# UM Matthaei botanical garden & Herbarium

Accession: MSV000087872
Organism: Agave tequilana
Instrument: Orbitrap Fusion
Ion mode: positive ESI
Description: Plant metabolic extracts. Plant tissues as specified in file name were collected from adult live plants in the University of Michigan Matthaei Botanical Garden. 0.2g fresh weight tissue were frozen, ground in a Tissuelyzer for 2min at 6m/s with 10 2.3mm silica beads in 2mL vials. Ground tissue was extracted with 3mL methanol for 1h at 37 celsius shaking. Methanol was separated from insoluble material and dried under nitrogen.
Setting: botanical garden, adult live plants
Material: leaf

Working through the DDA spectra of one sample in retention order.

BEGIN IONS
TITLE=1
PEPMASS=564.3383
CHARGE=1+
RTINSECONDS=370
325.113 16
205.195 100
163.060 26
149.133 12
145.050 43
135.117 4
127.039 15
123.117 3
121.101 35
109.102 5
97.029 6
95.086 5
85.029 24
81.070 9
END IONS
C27H50NO11+; most likely C27H46O11 as [M+NH4]+. No structure assigned.
Peaks: 81.070: C6H9+ | 85.029: C4H5O2+ | 95.086: C7H11+ | 97.029: C5H5O2+ | 109.102: C8H13+ | 121.101: C9H13+ | 127.039: C6H7O3+ | 135.117: C10H15+ | 145.050: C6H9O4+ | 149.133: C11H17+ | 163.060: C6H11O5+ | 205.195: C15H25+ | 325.113: C12H21O10+

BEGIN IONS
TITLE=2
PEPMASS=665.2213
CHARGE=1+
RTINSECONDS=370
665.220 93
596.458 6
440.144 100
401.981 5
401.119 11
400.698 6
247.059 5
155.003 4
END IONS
C33H38NaO13+; most likely C33H38O13 as [M+Na]+. No structure assigned. Class: Furanoid lignans.
Peaks: 247.059: C13H11O5+ | 440.144: C22H25NaO8+• | 665.220: C33H38NaO13+ precursor
Ranked candidates for C33H38O13 [M+Na]+: HDPP-syringaresinol, COc1cc(C(=O)C(CO)Oc2c(OC)cc(C3OCC4C(c5cc(OC)c(O)c(OC)c5)OCC34)cc2OC)cc(OC)c1O (in silico): 23% | none of these: 77%

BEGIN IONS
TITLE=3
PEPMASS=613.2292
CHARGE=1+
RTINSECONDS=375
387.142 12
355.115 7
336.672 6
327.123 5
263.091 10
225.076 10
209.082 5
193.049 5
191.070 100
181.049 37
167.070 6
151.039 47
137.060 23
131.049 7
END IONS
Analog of HDPP-syringaresinol (COc1cc(C(=O)C(CO)Oc2c(OC)cc(C3OCC4C(c5cc(OC)c(O)c(OC)c5)OCC34)cc2OC)cc(OC)c1O); mass difference -30.0106, -CH2O. Formula C32H36O12, [M+H]+. The formula is firmer than the structure.
Peaks: 131.049: C9H7O+ | 137.060: C8H9O2+ | 151.039: C8H7O3+ | 167.070: C9H11O3+ | 181.049: C9H9O4+ | 191.070: C11H11O3+ | 209.082: C11H13O4+ | 225.076: C11H13O5+ | 263.091: C14H15O5+ | 327.123: C19H19O5+

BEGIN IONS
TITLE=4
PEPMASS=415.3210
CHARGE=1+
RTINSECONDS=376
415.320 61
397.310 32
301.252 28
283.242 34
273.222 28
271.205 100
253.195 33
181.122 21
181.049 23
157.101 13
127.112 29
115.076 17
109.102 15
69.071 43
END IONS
The ion is C27H43O3+.
Peaks: 69.071: C5H9+ | 109.102: C8H13+ | 115.076: C6H11O2+ | 127.112: C8H15O+ | 157.101: C12H13+ | 181.122: C11H17O2+ | 253.195: C19H25+ | 271.205: C19H27O+ | 273.222: C19H29O+ | 283.242: C21H31+ | 301.252: C21H33O+ | 397.310: C27H41O2+ (loss of H2O) | 415.320: C27H43O3+ precursor

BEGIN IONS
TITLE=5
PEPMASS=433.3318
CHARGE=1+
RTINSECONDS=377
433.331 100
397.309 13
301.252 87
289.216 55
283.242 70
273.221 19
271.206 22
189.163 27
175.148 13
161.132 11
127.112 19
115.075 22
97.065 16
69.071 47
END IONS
The ion is C27H45O4+.
Peaks: 69.071: C5H9+ | 97.065: C6H9O+ | 115.075: C6H11O2+ | 127.112: C8H15O+ | 161.132: C12H17+ | 175.148: C13H19+ | 189.163: C14H21+ | 271.206: C19H27O+ | 273.221: C19H29O+ | 283.242: C21H31+ | 289.216: C19H29O2+ | 301.252: C21H33O+ | 397.309: C27H41O2+ (loss of 2 H2O) | 433.331: C27H45O4+ precursor

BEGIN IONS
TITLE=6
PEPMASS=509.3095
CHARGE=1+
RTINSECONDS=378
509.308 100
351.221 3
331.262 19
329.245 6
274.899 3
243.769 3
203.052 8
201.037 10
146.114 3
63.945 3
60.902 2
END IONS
The ion is C26H46NaO8+. Possibly formed in the source.
Peaks: 201.037: C6H10NaO6+ | 203.052: C6H12NaO6+ | 329.245: C20H34NaO2+ | 331.262: C20H36NaO2+ | 509.308: C26H46NaO8+ precursor

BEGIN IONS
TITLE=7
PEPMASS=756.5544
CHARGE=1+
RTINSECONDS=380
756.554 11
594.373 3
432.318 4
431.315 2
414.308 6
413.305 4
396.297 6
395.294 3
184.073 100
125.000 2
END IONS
Fragments are those of a phosphatidylcholine. Mass fits PC 34:3, C42H78NO8P, as [M+H]+.
Peaks: 184.073: C5H15NO4P+ | 756.554: C42H79NO8P+ precursor

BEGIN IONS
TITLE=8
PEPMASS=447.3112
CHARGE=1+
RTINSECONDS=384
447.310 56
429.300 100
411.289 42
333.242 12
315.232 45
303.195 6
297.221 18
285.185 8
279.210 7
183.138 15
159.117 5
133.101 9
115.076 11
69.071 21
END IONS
The ion is C27H43O5+.
Peaks: 69.071: C5H9+ | 115.076: C6H11O2+ | 133.101: C10H13+ | 159.117: C12H15+ | 183.138: C11H19O2+ | 285.185: C19H25O2+ | 297.221: C21H29O+ | 303.195: C19H27O3+ | 315.232: C21H31O2+ | 333.242: C21H33O3+ | 411.289: C27H39O3+ (loss of 2 H2O) | 429.300: C27H41O4+ (loss of H2O) | 447.310: C27H43O5+ precursor

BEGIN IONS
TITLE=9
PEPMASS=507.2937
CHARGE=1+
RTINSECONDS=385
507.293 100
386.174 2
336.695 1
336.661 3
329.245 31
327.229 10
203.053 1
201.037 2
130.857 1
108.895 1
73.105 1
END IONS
C26H44NaO8+; most likely C26H44O8 as [M+Na]+. No structure assigned. Class: Prenol lipids.
Peaks: 201.037: C6H10NaO6+ | 203.053: C6H12NaO6+ | 327.229: C20H32NaO2+ | 329.245: C20H34NaO2+ | 507.293: C26H44NaO8+ precursor

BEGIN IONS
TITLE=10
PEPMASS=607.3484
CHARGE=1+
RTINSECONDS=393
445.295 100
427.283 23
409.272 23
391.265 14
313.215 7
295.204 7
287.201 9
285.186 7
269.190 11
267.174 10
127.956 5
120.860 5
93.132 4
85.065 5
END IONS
The ion is C33H51O10+.
Peaks: 85.065: C5H9O+ | 267.174: C19H23O+ | 269.190: C19H25O+ | 285.186: C19H25O2+ | 287.201: C19H27O2+ | 313.215: C21H29O2+ | 427.283: C27H39O4+ | 445.295: C27H41O5+

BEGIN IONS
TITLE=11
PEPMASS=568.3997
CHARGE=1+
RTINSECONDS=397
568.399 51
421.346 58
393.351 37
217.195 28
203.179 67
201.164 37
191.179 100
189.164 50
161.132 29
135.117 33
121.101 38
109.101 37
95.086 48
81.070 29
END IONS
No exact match. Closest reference: Oleanolic acid, CC1(C)CCC2(C(=O)O)CCC3(C)C(=CCC4C5(C)CCC(O)C(C)(C)C5CCC43C)C2C1 ([M+H-H2O]+ 439.3571), shifted by +129.0426 (+C5H7NO3). That gives C35H54NO5+. Suggests a glutamyl residue added. The formula is firmer than the structure.
Peaks: 81.070: C6H9+ | 95.086: C7H11+ | 109.101: C8H13+ | 121.101: C9H13+ | 135.117: C10H15+ | 161.132: C12H17+ | 189.164: C14H21+ | 191.179: C14H23+ | 201.164: C15H21+ | 203.179: C15H23+ | 217.195: C16H25+ | 393.351: C29H45+ | 568.399: C35H54NO5+ precursor

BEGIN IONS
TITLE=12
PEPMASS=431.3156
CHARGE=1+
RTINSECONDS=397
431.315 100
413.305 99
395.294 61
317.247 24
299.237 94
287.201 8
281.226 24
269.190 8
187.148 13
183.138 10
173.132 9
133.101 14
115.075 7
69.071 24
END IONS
Formula C27H42O4, ion [M+H]+. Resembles Hecogenin (CC1CCC2(OC1)OC1CC3C4CCC5CC(O)CCC5(C)C4CC(=O)C3(C)C1C2C) but not peak for peak; possibly an isomer. Compound class: Lipids and lipid-like molecules > Prenol lipids.
Peaks: 69.071: C5H9+ | 173.132: C13H17+ | 187.148: C14H19+ | 281.226: C21H29+ | 299.237: C21H31O+ | 317.247: C21H33O2+ | 395.294: C27H39O2+ (loss of 2 H2O) | 413.305: C27H41O3+ (loss of H2O) | 431.315: C27H43O4+ precursor

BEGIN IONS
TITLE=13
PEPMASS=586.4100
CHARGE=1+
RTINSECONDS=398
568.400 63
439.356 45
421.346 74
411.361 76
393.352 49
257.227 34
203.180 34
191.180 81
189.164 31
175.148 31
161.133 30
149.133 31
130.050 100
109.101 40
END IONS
The ion is C35H56NO6+.
Peaks: 109.101: C8H13+ | 130.050: C5H8NO3+ | 149.133: C11H17+ | 161.133: C12H17+ | 175.148: C13H19+ | 189.164: C14H21+ | 191.180: C14H23+ | 203.180: C15H23+ | 257.227: C19H29+ | 393.352: C29H45+ | 411.361: C29H47O+ | 421.346: C30H45O+ | 439.356: C30H47O2+ | 568.400: C35H54NO5+ (loss of H2O)

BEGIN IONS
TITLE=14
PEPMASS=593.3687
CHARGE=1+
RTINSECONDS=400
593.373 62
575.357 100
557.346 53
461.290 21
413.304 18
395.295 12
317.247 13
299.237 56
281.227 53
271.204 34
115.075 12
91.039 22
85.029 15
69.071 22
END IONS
No annotation.

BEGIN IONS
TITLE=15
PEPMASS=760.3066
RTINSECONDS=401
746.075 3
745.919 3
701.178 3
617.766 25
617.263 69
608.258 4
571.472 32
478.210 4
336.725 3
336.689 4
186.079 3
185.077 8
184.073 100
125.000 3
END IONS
No annotation.

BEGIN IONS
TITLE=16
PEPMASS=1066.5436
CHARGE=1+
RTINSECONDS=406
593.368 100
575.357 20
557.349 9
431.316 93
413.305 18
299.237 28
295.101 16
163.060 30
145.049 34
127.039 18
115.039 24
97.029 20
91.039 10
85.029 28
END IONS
C50H80O23, [M+NH4]+: Terrestrosin D or an isomer (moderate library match). CC1CCC2(OC1)OC1CC3C4CCC5CC(OC6OC(CO)C(OC7OC(CO)C(O)C(OC8OCC(O)C(O)C8O)C7OC7OC(CO)C(O)C(O)C7O)C(O)C6O)CCC5(C)C4CC(=O)C3(C)C1C2C. (Lipids and lipid-like molecules / Steroids and steroid derivatives).
Peaks: 85.029: C4H5O2+ | 91.039: C3H7O3+ | 97.029: C5H5O2+ | 115.039: C5H7O3+ | 145.049: C6H9O4+ | 163.060: C6H11O5+ | 295.101: C11H19O9+ | 299.237: C21H31O+ | 431.316: C27H43O4+ | 593.368: C33H53O9+

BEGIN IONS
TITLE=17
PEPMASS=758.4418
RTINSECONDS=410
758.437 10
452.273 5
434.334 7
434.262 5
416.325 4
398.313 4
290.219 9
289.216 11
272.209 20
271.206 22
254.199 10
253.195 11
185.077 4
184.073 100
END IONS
Unassigned.

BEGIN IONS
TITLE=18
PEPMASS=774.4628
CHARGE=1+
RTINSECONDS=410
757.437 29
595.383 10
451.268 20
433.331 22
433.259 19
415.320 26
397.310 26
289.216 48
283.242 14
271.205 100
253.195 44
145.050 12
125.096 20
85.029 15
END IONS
C39H68NO14+; most likely C39H64O14 as [M+NH4]+. No structure assigned. Class: Steroids and steroid derivatives.
Peaks: 85.029: C4H5O2+ | 125.096: C8H13O+ | 145.050: C6H9O4+ | 253.195: C19H25+ | 271.205: C19H27O+ | 283.242: C21H31+ | 289.216: C19H29O2+ | 397.310: C27H41O2+ | 415.320: C27H43O3+ | 433.259: C25H37O6+ | 433.331: C27H45O4+ | 451.268: C25H39O7+ | 595.383: C33H55O9+ | 757.437: C39H65O14+ (loss of NH3)

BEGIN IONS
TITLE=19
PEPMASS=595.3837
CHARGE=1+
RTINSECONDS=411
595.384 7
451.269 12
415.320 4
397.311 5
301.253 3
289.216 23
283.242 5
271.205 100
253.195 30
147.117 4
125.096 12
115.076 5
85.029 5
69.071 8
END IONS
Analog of Timosaponin a1 (CC1CCC2(OC1)OC1CC3C4CCC5CC(OC6OC(CO)C(O)C(O)C6O)CCC5(C)C4CCC3(C)C1C2C); mass difference +15.9949, +O. Ion C33H55O9+, neutral C33H54O9. The link is tentative.
Peaks: 69.071: C5H9+ | 85.029: C4H5O2+ | 115.076: C6H11O2+ | 147.117: C11H15+ | 271.205: C19H27O+ | 289.216: C19H29O2+ | 301.253: C21H33O+ | 451.269: C25H39O7+ | 595.384: C33H55O9+ precursor

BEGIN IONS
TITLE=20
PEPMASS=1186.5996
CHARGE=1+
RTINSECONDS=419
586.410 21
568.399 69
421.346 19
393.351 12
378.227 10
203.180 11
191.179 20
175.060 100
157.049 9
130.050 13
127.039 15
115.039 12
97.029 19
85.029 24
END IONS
The ion is C56H93NNaO24+. Another ion of the same compound would help confirm this.
Peaks: 85.029: C4H5O2+ | 97.029: C5H5O2+ | 115.039: C5H7O3+ | 127.039: C6H7O3+ | 130.050: C5H8NO3+ | 157.049: C7H9O4+ | 175.060: C7H11O5+ | 191.179: C14H23+ | 203.180: C15H23+ | 378.227: C21H32NO5+ | 393.351: C29H45+ | 421.346: C30H45O+

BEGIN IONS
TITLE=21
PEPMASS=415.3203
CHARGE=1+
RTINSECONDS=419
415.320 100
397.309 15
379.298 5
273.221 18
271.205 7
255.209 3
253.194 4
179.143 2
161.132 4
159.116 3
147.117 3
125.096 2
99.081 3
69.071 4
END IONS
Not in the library, but it fragments like 24-oxocholesterol (LMST01010133) (CC(C)C(=O)CCC(C)C1CCC2C3CC=C4CC(O)CCC4(C)C3CCC12C) offset by +13.9793 = +O -H2. That gives C27H42O3 ([M+H]+). The link is tentative.
Peaks: 69.071: C5H9+ | 125.096: C8H13O+ | 147.117: C11H15+ | 159.116: C12H15+ | 161.132: C12H17+ | 271.205: C19H27O+ | 273.221: C19H29O+ | 397.309: C27H41O2+ (loss of H2O) | 415.320: C27H43O3+ precursor

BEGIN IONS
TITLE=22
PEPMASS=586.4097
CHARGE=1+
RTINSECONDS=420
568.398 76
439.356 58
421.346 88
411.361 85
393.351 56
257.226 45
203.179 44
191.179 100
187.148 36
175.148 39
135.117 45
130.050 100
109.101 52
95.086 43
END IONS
The ion is C35H56NO6+.
Peaks: 95.086: C7H11+ | 109.101: C8H13+ | 130.050: C5H8NO3+ | 135.117: C10H15+ | 175.148: C13H19+ | 187.148: C14H19+ | 191.179: C14H23+ | 203.179: C15H23+ | 257.226: C19H29+ | 393.351: C29H45+ | 411.361: C29H47O+ | 421.346: C30H45O+ | 439.356: C30H47O2+

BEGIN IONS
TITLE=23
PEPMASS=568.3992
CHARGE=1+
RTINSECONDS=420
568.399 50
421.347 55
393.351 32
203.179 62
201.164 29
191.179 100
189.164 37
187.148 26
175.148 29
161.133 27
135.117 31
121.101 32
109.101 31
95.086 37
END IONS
Level 3: related to the [M+H-H2O]+ ion of Oleanolic acid, CC1(C)CCC2(C(=O)O)CCC3(C)C(=CCC4C5(C)CCC(O)C(C)(C)C5CCC43C)C2C1, with +C5H7NO3 (+129.0426 Da). That gives C35H54NO5+. Suggests a glutamyl residue added. The link is tentative. Possibly an in-source product of 20.
Peaks: 95.086: C7H11+ | 109.101: C8H13+ | 121.101: C9H13+ | 135.117: C10H15+ | 161.133: C12H17+ | 175.148: C13H19+ | 187.148: C14H19+ | 189.164: C14H21+ | 191.179: C14H23+ | 201.164: C15H21+ | 203.179: C15H23+ | 393.351: C29H45+ | 568.399: C35H54NO5+ precursor

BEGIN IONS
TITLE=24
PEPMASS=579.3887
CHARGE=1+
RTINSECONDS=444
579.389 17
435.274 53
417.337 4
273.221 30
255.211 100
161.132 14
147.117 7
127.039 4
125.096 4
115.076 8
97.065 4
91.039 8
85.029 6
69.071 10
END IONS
Timosaponin a1, C33H54O8, [M+H]+, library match (level 2). SMILES CC1CCC2(OC1)OC1CC3C4CCC5CC(OC6OC(CO)C(O)C(O)C6O)CCC5(C)C4CCC3(C)C1C2C No standard was run, so an isomer is possible. (Lipids and lipid-like molecules > Steroids and steroid derivatives).
Peaks: 69.071: C5H9+ | 85.029: C4H5O2+ | 91.039: C3H7O3+ | 115.076: C6H11O2+ | 127.039: C6H7O3+ | 147.117: C11H15+ | 161.132: C12H17+ | 255.211: C19H27+ | 273.221: C19H29O+ | 435.274: C25H39O6+ | 579.389: C33H55O8+ precursor
